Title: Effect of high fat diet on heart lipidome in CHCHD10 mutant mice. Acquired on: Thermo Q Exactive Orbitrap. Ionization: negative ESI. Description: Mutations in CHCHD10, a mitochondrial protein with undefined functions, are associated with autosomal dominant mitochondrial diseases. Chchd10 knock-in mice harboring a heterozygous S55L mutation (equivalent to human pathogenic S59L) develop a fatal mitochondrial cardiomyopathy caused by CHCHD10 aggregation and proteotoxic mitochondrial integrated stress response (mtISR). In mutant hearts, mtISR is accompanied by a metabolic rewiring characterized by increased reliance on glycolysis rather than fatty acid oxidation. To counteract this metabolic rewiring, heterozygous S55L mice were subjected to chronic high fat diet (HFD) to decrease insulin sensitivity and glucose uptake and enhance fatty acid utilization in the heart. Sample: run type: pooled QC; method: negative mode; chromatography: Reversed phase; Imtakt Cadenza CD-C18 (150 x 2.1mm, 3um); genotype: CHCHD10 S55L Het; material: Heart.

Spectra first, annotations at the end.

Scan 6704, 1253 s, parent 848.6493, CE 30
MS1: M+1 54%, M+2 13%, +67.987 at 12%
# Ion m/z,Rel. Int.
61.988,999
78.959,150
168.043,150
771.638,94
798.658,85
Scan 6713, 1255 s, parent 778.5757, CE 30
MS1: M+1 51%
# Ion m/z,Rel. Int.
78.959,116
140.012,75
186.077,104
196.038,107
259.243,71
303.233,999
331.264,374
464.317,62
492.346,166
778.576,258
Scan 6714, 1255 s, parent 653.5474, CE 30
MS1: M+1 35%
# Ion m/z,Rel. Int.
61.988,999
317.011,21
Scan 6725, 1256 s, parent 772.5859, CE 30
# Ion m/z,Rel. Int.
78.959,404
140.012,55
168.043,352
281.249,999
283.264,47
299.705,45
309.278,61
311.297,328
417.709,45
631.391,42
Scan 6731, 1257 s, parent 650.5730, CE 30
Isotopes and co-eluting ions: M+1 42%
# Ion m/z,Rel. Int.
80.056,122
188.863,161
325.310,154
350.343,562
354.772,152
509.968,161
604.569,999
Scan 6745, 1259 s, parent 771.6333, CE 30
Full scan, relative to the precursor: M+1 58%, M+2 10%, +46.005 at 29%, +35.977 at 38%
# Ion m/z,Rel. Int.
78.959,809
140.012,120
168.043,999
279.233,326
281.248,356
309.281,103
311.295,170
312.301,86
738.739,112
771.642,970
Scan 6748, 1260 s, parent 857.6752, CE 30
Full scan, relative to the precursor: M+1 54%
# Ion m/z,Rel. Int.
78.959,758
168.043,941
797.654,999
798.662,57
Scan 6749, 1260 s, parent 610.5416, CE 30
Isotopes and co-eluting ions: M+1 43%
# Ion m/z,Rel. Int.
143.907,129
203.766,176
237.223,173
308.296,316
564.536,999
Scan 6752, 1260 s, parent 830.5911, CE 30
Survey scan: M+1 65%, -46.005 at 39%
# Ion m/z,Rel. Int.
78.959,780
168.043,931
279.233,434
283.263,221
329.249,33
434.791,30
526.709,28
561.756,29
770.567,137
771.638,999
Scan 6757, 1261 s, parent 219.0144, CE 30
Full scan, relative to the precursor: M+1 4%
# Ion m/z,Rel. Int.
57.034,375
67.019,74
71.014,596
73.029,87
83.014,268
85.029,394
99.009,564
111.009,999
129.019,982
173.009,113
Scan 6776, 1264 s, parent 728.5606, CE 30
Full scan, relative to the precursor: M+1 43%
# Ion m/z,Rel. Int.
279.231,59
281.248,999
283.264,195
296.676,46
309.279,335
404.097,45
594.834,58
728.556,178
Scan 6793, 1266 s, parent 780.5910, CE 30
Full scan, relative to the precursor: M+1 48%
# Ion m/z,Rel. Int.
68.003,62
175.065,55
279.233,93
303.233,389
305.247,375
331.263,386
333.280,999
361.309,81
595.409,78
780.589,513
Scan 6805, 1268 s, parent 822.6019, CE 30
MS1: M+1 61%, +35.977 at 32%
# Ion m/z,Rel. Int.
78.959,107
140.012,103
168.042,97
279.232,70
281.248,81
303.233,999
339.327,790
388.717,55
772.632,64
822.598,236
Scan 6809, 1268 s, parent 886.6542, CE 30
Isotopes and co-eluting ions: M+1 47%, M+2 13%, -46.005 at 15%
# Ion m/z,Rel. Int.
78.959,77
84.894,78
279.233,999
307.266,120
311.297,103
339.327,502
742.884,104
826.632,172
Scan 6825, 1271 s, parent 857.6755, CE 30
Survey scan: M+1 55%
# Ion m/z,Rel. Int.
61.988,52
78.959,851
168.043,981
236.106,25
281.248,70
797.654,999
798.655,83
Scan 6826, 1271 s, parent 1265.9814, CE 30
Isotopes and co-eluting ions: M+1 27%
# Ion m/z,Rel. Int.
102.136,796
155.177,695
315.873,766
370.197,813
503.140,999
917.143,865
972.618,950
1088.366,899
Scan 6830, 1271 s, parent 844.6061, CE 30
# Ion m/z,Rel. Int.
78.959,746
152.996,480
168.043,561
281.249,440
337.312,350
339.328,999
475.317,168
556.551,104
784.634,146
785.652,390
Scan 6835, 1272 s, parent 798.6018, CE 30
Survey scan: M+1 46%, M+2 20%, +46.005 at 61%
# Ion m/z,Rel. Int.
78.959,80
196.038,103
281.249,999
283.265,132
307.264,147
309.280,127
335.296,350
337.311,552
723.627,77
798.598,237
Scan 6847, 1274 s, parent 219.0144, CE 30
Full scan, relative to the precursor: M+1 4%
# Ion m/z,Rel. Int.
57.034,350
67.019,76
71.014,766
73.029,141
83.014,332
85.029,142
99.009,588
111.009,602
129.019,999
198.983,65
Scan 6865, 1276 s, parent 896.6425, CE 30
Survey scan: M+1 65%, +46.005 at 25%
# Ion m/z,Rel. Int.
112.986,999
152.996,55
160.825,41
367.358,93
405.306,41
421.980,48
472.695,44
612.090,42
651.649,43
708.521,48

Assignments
6704 (848.6493): Unassigned.
6713 (778.5757): Likely formula C45H82NO7P ([M-H]-, ion C45H81NO7P-). Class: Glycerophospholipids. Estimated probability 0.96.
Assigned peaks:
- 78.959 O3P-
- 140.012 C2H7NO4P-
- 186.077 C8H12NO4-
- 196.038 C5H11NO5P-
- 259.243 C19H31-
- 303.233 C20H31O2-
- 331.264 C22H35O2-
- 492.346 C25H51NO6P-
- 778.576 precursor
6714 (653.5474): No annotation.
6725 (772.5859): Likely formula C43H84NO8P ([M-H]-, ion C43H83NO8P-). Class: Glycerophospholipids. Estimated probability 0.99.
Assigned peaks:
- 78.959 O3P-
- 140.012 C2H7NO4P-
- 168.043 C4H11NO4P-
- 281.249 C18H33O2-
- 283.264 C18H35O2-
6731 (650.5730): Ion formula C40H76NO5-; adduct and structure open.
Assigned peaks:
- 350.343 C23H44NO-
- 604.569 C39H74NO3- (loss of CH2O2)
6745 (771.6333): Unknown.
6748 (857.6752): [M+HCOO]- of SM 42:2;O2, C47H93N2O6P (rule-based lipid annotation).
Assigned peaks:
- 78.959 O3P-
- 168.043 C4H11NO4P-
- 797.654 C46H90N2O6P- (loss of C2H4O2)
6749 (610.5416): Ion formula C37H72NO5-; adduct and structure open. Class: Sphingolipids. Estimated probability 1.00.
Assigned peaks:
- 237.223 C16H29O-
- 308.296 C20H38NO-
- 564.536 C36H70NO3- (loss of CH2O2)
6752 (830.5911): [M+HCOO]- of PC 18:0_18:2, C44H84NO8P (rule-based lipid annotation). Chain lengths come from the fragments; sn-positions and double-bond positions are open.
Assigned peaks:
- 78.959 O3P-
- 168.043 C4H11NO4P-
- 279.233 C18H31O2-
- 283.263 C18H35O2-
6757 (219.0144): Ion formula C7H7O8-; adduct and structure open. Estimated probability 0.99.
Assigned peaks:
- 57.034 C3H5O- (loss of C4H2O7)
- 67.019 C4H3O- (loss of C3H4O7)
- 71.014 C3H3O2- (loss of C4H4O6)
- 73.029 C3H5O2- (loss of C4H2O6)
- 83.014 C4H3O2- (loss of C3H4O6)
- 85.029 C4H5O2- (loss of C3H2O6)
- 99.009 C4H3O3- (loss of C3H4O5)
- 111.009 C5H3O3- (loss of C2H4O5)
- 129.019 C5H5O4- (loss of C2H2O4)
- 173.009 C6H5O6- (loss of CH2O2)
6776 (728.5606): Lipid PE O-36:2 (C41H80NO7P, [M-H]-); chains and positions are not fixed.
Assigned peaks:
- 281.248 C18H33O2-
- 283.264 C18H35O2-
- 309.279 C20H37O2-
- 728.556 precursor
6793 (780.5910): Likely formula C45H84NO7P ([M-H]-, ion C45H83NO7P-). Class: Glycerophospholipids. Estimated probability 0.97.
Assigned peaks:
- 279.233 C18H31O2-
- 303.233 C20H31O2-
- 331.263 C22H35O2-
- 333.280 C22H37O2-
- 780.589 precursor
6805 (822.6019): Level 3: PE 20:4_22:0 | C47H86NO8P | [M-H]-.
Assigned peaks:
- 78.959 O3P-
- 140.012 C2H7NO4P-
- 168.042 C4H11NO4P-
- 281.248 C18H33O2-
- 303.233 C20H31O2-
- 339.327 C22H43O2-
- 822.598 precursor
6809 (886.6542): Lipid: PC 18:2_22:0 (C48H92NO8P, [M+HCOO]-).
Assigned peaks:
- 78.959 O3P-
- 279.233 C18H31O2-
- 339.327 C22H43O2-
- 826.632 C47H89NO8P- (loss of C2H4O2)
6825 (857.6755): Fragments are those of a sphingomyelin. Mass fits SM 42:2;O2, C47H93N2O6P, as [M+HCOO]-. Only the total of carbons and double bonds is known.
Assigned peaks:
- 78.959 O3P-
- 168.043 C4H11NO4P-
- 281.248 C18H33O2-
- 797.654 C46H90N2O6P- (loss of C2H4O2)
6826 (1265.9814): Unassigned.
6830 (844.6061): Ion formula C46H87NO10P-; adduct and structure open. Class: Glycerophospholipids. This ion alone may not settle the call. Estimated probability 0.94.
Assigned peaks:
- 78.959 O3P-
- 152.996 C3H6O5P-
- 168.043 C4H11NO4P-
- 281.249 C18H33O2-
- 337.312 C22H41O2-
- 339.328 C22H43O2-
6835 (798.6018): Level 3: PE 18:1_22:1 | C45H86NO8P | [M-H]-.
Assigned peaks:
- 78.959 O3P-
- 196.038 C5H11NO5P-
- 281.249 C18H33O2-
- 307.264 C20H35O2-
- 309.280 C20H37O2-
- 335.296 C22H39O2-
- 337.311 C22H41O2-
- 798.598 precursor
6847 (219.0144): Ion formula C7H7O8-; adduct and structure open.
Assigned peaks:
- 57.034 C3H5O- (loss of C4H2O7)
- 67.019 C4H3O- (loss of C3H4O7)
- 71.014 C3H3O2- (loss of C4H4O6)
- 73.029 C3H5O2- (loss of C4H2O6)
- 83.014 C4H3O2- (loss of C3H4O6)
- 85.029 C4H5O2- (loss of C3H2O6)
- 99.009 C4H3O3- (loss of C3H4O5)
- 111.009 C5H3O3- (loss of C2H4O5)
- 129.019 C5H5O4- (loss of C2H2O4)
6865 (896.6425): No confident match or formula.
